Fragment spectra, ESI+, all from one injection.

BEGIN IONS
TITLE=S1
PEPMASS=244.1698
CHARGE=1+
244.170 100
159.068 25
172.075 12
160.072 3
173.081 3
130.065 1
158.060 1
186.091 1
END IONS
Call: C16H21NO, seen as [M+H]+; assigned to HHQ, CCCCCCCc1cc(=O)c2ccccc2[nH]1. Likely class: Quinolines and derivatives. Observed at 4.6 min.
Chance of each structure for C16H21NO [M+H]+: HHQ, CCCCCCCc1cc(=O)c2ccccc2[nH]1: 100% | other: 0%
Fragment ions: 130.065 = C9H8N+ | 159.068 = C10H9NO+• | 172.075 = C11H10NO+ (piece *CCc1cc(=O)c2ccccc2[nH]1) | 244.170 = precursor

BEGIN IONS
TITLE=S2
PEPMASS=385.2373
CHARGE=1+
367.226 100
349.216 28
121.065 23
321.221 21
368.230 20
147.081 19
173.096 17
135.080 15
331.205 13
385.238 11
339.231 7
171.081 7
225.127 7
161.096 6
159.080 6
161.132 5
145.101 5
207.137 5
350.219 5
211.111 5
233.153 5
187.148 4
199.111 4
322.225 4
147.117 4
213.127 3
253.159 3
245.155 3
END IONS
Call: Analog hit: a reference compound | CC(C=CC(=O)O)C1CCC2C3C(=O)CC4CC(O)CCC4(C)C3CCC12C | [M+H-H2O]+ | delta +13.9793 | +O -H2. That gives C24H33O4+. The formula is firmer than the structure. Observed at 4.6 min.
Fragment ions: 121.065 = C8H9O+ | 145.101 = C11H13+ | 147.081 = C10H11O+ | 147.117 = C11H15+ | 159.080 = C11H11O+ | 161.096 = C11H13O+ | 161.132 = C12H17+ | 171.081 = C12H11O+ | 173.096 = C12H13O+ | 187.148 = C14H19+ | 199.111 = C14H15O+ | 211.111 = C15H15O+ | 213.127 = C15H17O+ | 225.127 = C16H17O+ | 253.159 = C18H21O+ | 321.221 = C23H29O+ | 331.205 = C24H27O+ | 349.216 = C24H29O2+ | 367.226 = C24H31O3+ | 385.238 = precursor

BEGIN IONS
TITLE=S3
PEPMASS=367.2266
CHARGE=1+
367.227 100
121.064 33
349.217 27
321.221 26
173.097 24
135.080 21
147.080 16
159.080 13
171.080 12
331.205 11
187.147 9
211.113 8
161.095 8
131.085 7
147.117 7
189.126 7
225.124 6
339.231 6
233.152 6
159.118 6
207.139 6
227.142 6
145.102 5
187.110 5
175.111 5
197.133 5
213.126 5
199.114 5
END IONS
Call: Composition C24H31O3+; not identified further. Likely class: Steroids and steroid derivatives. Observed at 4.6 min.
Fragment ions: 121.064 = C8H9O+ | 131.085 = C10H11+ | 135.080 = C9H11O+ | 145.102 = C11H13+ | 147.080 = C10H11O+ | 147.117 = C11H15+ | 159.080 = C11H11O+ | 171.080 = C12H11O+ | 173.097 = C12H13O+ | 175.111 = C12H15O+ | 189.126 = C13H17O+ | 197.133 = C15H17+ | 213.126 = C15H17O+ | 227.142 = C16H19O+ | 233.152 = C15H21O2+ | 321.221 = C23H29O+ | 331.205 = C24H27O+ | 339.231 = C23H31O2+ | 367.227 = precursor

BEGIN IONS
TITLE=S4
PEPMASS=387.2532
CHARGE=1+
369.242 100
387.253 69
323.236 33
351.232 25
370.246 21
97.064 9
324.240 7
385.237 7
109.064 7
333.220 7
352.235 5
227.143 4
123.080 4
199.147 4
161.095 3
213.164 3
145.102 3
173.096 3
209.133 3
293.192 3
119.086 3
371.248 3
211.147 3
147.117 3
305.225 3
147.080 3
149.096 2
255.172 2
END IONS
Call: Composition C24H35O4+; not identified further. Likely class: Steroids and steroid derivatives. Observed at 4.7 min.
Fragment ions: 97.064 = C6H9O+ | 109.064 = C7H9O+ | 227.143 = C16H19O+ | 323.236 = C23H31O+ | 333.220 = C24H29O+ | 351.232 = C24H31O2+ | 369.242 = C24H33O3+ | 387.253 = precursor

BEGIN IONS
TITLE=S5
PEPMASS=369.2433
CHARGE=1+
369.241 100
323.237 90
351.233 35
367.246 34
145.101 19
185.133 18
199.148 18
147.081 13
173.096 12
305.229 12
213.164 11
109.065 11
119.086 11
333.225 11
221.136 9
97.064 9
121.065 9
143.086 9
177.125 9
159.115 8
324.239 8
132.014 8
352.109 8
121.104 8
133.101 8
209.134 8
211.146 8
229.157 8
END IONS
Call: Composition C24H33O3+; not identified further. Likely class: Steroids and steroid derivatives. Observed at 4.7 min.
Chance of each structure for C24H34O4 [M+H-H2O]+: 3,12-Dioxochol-4-en-24-oic Acid, CC(CCC(=O)O)C1CCC2C3CCC4=CC(=O)CCC4(C)C3CC(=O)C12C: 17% | other: 83%
Fragment ions: 97.064 = C6H9O+ | 109.065 = C7H9O+ | 119.086 = C9H11+ | 121.065 = C8H9O+ | 133.101 = C10H13+ | 143.086 = C11H11+ | 145.101 = C11H13+ | 147.081 = C10H11O+ | 173.096 = C12H13O+ | 185.133 = C14H17+ | 199.148 = C15H19+ | 213.164 = C16H21+ | 323.237 = C23H31O+ | 369.241 = precursor

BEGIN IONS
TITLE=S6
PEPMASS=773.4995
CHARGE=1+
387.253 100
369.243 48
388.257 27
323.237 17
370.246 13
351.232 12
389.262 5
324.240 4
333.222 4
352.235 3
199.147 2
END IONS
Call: Composition C48H69O8+; not identified further. Likely class: Steroids and steroid derivatives. Observed at 4.7 min.
Fragment ions: 323.237 = C23H31O+ | 333.222 = C24H29O+ | 351.232 = C24H31O2+ | 369.243 = C24H33O3+ | 387.253 = C24H35O4+

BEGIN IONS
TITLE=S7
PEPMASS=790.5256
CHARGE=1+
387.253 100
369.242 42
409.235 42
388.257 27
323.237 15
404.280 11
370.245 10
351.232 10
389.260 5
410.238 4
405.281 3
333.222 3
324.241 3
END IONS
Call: Composition C48H72NO8+; not identified further. This ion alone may not settle the call. Observed at 4.7 min.
Fragment ions: 323.237 = C23H31O+ | 351.232 = C24H31O2+ | 369.242 = C24H33O3+ | 387.253 = C24H35O4+ | 404.280 = C24H38NO4+ | 409.235 = C26H33O4+

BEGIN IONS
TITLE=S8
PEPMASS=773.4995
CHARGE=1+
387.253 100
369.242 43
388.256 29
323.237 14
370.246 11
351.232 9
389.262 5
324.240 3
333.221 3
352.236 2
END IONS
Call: Composition C48H69O8+; not identified further. Likely class: Steroids and steroid derivatives. Observed at 4.7 min.
Fragment ions: 323.237 = C23H31O+ | 351.232 = C24H31O2+ | 369.242 = C24H33O3+ | 387.253 = C24H35O4+

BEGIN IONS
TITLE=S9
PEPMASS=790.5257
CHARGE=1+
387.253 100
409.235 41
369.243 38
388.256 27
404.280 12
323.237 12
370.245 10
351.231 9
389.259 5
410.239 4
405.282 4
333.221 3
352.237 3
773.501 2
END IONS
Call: Composition C48H72NO8+; not identified further. This ion alone may not settle the call. Observed at 4.7 min.
Fragment ions: 323.237 = C23H31O+ | 351.231 = C24H31O2+ | 369.243 = C24H33O3+ | 387.253 = C24H35O4+ | 404.280 = C24H38NO4+

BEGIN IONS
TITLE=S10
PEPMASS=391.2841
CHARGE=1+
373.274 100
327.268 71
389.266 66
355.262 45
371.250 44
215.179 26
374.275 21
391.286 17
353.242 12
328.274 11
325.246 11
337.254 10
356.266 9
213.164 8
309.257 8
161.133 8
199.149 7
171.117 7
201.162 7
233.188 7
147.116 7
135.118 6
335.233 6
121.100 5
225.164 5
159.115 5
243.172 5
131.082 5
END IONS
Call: Composition C24H39O4+; not identified further. Likely class: Steroids and steroid derivatives. Observed at 4.7 min.
Fragment ions: 121.100 = C9H13+ | 147.116 = C11H15+ | 161.133 = C12H17+ | 171.117 = C13H15+ | 213.164 = C16H21+ | 215.179 = C16H23+ | 309.257 = C23H33+ | 327.268 = C23H35O+ | 328.274 = C23H36O+• | 355.262 = C24H35O2+ | 373.274 = C24H37O3+ | 391.286 = precursor

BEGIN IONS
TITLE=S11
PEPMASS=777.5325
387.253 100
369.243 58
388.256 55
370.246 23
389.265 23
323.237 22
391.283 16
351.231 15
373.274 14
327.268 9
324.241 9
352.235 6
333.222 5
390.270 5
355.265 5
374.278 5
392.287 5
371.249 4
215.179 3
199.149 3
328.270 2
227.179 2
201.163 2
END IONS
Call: Unknown. Observed at 4.8 min.

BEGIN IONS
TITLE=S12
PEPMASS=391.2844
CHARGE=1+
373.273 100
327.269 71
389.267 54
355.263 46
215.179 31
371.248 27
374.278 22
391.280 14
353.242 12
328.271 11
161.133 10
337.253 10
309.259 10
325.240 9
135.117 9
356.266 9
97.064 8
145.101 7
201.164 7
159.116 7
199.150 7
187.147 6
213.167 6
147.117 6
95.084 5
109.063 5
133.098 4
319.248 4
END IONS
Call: Composition C24H39O4+; not identified further. Observed at 4.8 min.
Fragment ions: 97.064 = C6H9O+ | 135.117 = C10H15+ | 145.101 = C11H13+ | 147.117 = C11H15+ | 159.116 = C12H15+ | 161.133 = C12H17+ | 187.147 = C14H19+ | 201.164 = C15H21+ | 215.179 = C16H23+ | 327.269 = C23H35O+ | 337.253 = C24H33O+ | 355.263 = C24H35O2+ | 373.273 = C24H37O3+ | 391.280 = precursor

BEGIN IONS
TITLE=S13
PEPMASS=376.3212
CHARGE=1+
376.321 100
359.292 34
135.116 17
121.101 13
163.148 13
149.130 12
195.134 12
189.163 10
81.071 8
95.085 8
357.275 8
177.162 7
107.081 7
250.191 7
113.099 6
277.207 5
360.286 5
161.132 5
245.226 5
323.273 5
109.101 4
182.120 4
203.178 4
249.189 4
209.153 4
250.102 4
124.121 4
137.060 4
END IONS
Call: Composition C24H42NO2+; not identified further. Observed at 4.8 min.
Fragment ions: 81.071 = C6H9+ | 95.085 = C7H11+ | 109.101 = C8H13+ | 121.101 = C9H13+ | 135.116 = C10H15+ | 137.060 = C8H9O2+ | 161.132 = C12H17+ | 163.148 = C12H19+ | 189.163 = C14H21+ | 209.153 = C13H21O2+ | 245.226 = C18H29+ | 323.273 = C24H35+ | 359.292 = C24H39O2+ | 376.321 = precursor

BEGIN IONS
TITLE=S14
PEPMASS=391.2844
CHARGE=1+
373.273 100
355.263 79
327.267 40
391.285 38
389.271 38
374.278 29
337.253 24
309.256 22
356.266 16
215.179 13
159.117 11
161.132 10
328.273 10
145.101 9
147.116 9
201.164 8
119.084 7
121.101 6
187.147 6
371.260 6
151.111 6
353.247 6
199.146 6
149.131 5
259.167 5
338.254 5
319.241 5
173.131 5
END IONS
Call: Composition C24H39O4+; not identified further. Likely class: Steroids and steroid derivatives. Observed at 4.8 min.
Fragment ions: 119.084 = C9H11+ | 121.101 = C9H13+ | 145.101 = C11H13+ | 147.116 = C11H15+ | 149.131 = C11H17+ | 151.111 = C10H15O+ | 159.117 = C12H15+ | 161.132 = C12H17+ | 173.131 = C13H17+ | 201.164 = C15H21+ | 215.179 = C16H23+ | 309.256 = C23H33+ | 319.241 = C24H31+ | 327.267 = C23H35O+ | 337.253 = C24H33O+ | 355.263 = C24H35O2+ | 373.273 = C24H37O3+ | 391.285 = precursor

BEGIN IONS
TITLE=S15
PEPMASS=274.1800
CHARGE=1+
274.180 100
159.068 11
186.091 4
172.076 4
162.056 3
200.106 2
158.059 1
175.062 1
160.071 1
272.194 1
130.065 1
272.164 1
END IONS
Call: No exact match. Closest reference: 2-Nonylquinolin-4(1h)-One, CCCCCCCCCc1cc(=O)c2ccccc2[nH]1 ([M+H]+ 272.2009), shifted by +1.9793 (+O -CH2). That gives C17H23NO2 ([M+H]+). The link is tentative. Observed at 4.9 min.
Fragment ions: 130.065 = C9H8N+ | 158.059 = C10H8NO+ | 159.068 = C10H9NO+• | 172.076 = C11H10NO+ | 186.091 = C12H12NO+ | 274.180 = precursor

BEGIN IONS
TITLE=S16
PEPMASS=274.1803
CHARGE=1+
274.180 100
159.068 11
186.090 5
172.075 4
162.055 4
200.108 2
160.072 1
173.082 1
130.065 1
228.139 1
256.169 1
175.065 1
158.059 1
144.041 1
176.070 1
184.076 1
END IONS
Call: Composition C17H24NO2+; not identified further. Observed at 4.9 min.
Fragment ions: 130.065 = C9H8N+ | 159.068 = C10H9NO+• | 162.055 = C9H8NO2+ | 172.075 = C11H10NO+ | 176.070 = C10H10NO2+ | 186.090 = C12H12NO+ | 256.169 = C17H22NO+ | 274.180 = precursor

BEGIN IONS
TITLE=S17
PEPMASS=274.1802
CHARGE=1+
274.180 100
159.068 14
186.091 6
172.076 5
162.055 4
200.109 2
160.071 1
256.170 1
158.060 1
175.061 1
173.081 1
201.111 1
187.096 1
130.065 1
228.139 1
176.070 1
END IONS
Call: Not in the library, but it fragments like 2-Nonylquinolin-4(1h)-One (CCCCCCCCCc1cc(=O)c2ccccc2[nH]1) offset by +1.9793 = +O -CH2. Ion C17H24NO2+, neutral C17H23NO2. The formula is firmer than the structure. Observed at 4.9 min.
Fragment ions: 130.065 = C9H8N+ | 158.060 = C10H8NO+ | 159.068 = C10H9NO+• | 162.055 = C9H8NO2+ | 172.076 = C11H10NO+ | 176.070 = C10H10NO2+ | 186.091 = C12H12NO+ | 274.180 = precursor

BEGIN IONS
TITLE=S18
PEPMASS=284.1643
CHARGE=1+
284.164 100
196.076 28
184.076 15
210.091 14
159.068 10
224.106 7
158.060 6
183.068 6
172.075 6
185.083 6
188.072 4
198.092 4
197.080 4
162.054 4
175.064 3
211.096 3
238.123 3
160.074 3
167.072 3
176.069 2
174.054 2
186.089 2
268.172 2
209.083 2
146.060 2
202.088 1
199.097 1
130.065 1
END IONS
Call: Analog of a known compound (CCCCCC=CCc1c(C)c(O)c2ccccc2[n+]1[O-]); mass difference -2.0157, -H2. Formula C18H21NO2, [M+H]+. Most simply two fewer hydrogens (one more ring or double bond), position undetermined. The formula is firmer than the structure. Observed at 5.0 min.
Fragment ions: 130.065 = C9H8N+ | 146.060 = C9H8NO+ | 158.060 = C10H8NO+ | 159.068 = C10H9NO+• | 160.074 = C10H10NO+ | 162.054 = C9H8NO2+ | 172.075 = C11H10NO+ | 174.054 = C10H8NO2+ | 176.069 = C10H10NO2+ | 183.068 = C12H9NO+• | 184.076 = C12H10NO+ | 185.083 = C12H11NO+• | 196.076 = C13H10NO+ | 210.091 = C14H12NO+ | 224.106 = C15H14NO+ | 238.123 = C16H16NO+ | 284.164 = precursor

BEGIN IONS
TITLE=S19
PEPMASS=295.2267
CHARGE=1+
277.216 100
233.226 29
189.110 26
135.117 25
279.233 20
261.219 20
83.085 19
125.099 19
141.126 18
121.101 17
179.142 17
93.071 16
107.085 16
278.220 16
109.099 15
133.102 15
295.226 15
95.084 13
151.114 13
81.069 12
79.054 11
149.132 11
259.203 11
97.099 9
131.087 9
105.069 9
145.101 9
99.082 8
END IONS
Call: Composition C18H31O3+; not identified further. Observed at 5.0 min.
Fragment ions: 79.054 = C6H7+ | 81.069 = C6H9+ | 83.085 = C6H11+ | 105.069 = C8H9+ | 107.085 = C8H11+ | 121.101 = C9H13+ | 133.102 = C10H13+ | 135.117 = C10H15+ | 145.101 = C11H13+ | 149.132 = C11H17+ | 179.142 = C12H19O+ | 233.226 = C17H29+ | 277.216 = C18H29O2+ | 295.226 = precursor

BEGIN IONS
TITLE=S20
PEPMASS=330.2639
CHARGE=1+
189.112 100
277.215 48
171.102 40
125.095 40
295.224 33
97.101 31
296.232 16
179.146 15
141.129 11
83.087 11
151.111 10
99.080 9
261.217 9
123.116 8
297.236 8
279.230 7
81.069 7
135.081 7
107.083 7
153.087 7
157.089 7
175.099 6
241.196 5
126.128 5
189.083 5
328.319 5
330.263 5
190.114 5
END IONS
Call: Composition C18H36NO4+; not identified further. Observed at 5.0 min.
Chance of each structure for C18H32O4 [M+NH4]+: 9-[(Z)-non-2-enoxy]-9-oxononanoic acid, CCCCCCC=CCOC(=O)CCCCCCCC(=O)O: 49% | other: 51%
Fragment ions: 81.069 = C6H9+ | 97.101 = C7H13+ | 99.080 = C6H11O+ | 123.116 = C9H15+ | 125.095 = C8H13O+ | 135.081 = C9H11O+ | 151.111 = C10H15O+ | 171.102 = C9H15O3+ | 189.112 = C9H17O4+ | 277.215 = C18H29O2+ | 330.263 = precursor

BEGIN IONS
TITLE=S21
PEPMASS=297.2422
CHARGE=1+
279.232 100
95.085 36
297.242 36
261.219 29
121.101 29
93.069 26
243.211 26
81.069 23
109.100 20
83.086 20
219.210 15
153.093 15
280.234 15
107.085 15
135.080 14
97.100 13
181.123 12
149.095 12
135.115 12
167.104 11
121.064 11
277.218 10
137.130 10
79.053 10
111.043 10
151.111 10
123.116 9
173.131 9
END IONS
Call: Composition C18H33O3+; not identified further. Observed at 5.0 min.
Fragment ions: 81.069 = C6H9+ | 83.086 = C6H11+ | 93.069 = C7H9+ | 95.085 = C7H11+ | 97.100 = C7H13+ | 107.085 = C8H11+ | 109.100 = C8H13+ | 111.043 = C6H7O2+ | 121.064 = C8H9O+ | 121.101 = C9H13+ | 123.116 = C9H15+ | 135.080 = C9H11O+ | 149.095 = C10H13O+ | 151.111 = C10H15O+ | 181.123 = C11H17O2+ | 219.210 = C16H27+ | 279.232 = C18H31O2+ | 297.242 = precursor

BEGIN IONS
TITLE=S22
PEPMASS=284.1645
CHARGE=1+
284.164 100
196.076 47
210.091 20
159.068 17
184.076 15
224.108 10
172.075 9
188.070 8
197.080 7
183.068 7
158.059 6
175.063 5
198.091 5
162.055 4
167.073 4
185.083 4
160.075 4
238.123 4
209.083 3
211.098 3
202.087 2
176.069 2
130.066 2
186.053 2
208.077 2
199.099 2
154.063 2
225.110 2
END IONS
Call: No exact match. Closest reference: a known compound, CCCCCC=CCc1c(C)c(O)c2ccccc2[n+]1[O-] ([M+H]+ 286.1802), shifted by -2.0157 (-H2). Formula C18H21NO2, [M+H]+. Reads as two fewer hydrogens (one more ring or double bond). The formula is firmer than the structure. Observed at 5.0 min.
Fragment ions: 158.059 = C10H8NO+ | 159.068 = C10H9NO+• | 160.075 = C10H10NO+ | 162.055 = C9H8NO2+ | 172.075 = C11H10NO+ | 175.063 = C10H9NO2+• | 183.068 = C12H9NO+• | 184.076 = C12H10NO+ | 188.070 = C11H10NO2+ | 196.076 = C13H10NO+ | 198.091 = C13H12NO+ | 210.091 = C14H12NO+ | 238.123 = C16H16NO+ | 284.164 = precursor

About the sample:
Species: Homo sapiens
Mass spectrometer: maXis
Study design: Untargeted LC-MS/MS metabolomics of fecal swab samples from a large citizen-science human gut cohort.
Material: feces
Extract: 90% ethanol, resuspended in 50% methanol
Title: AmericanGut3K dataset
Tags: Fecal
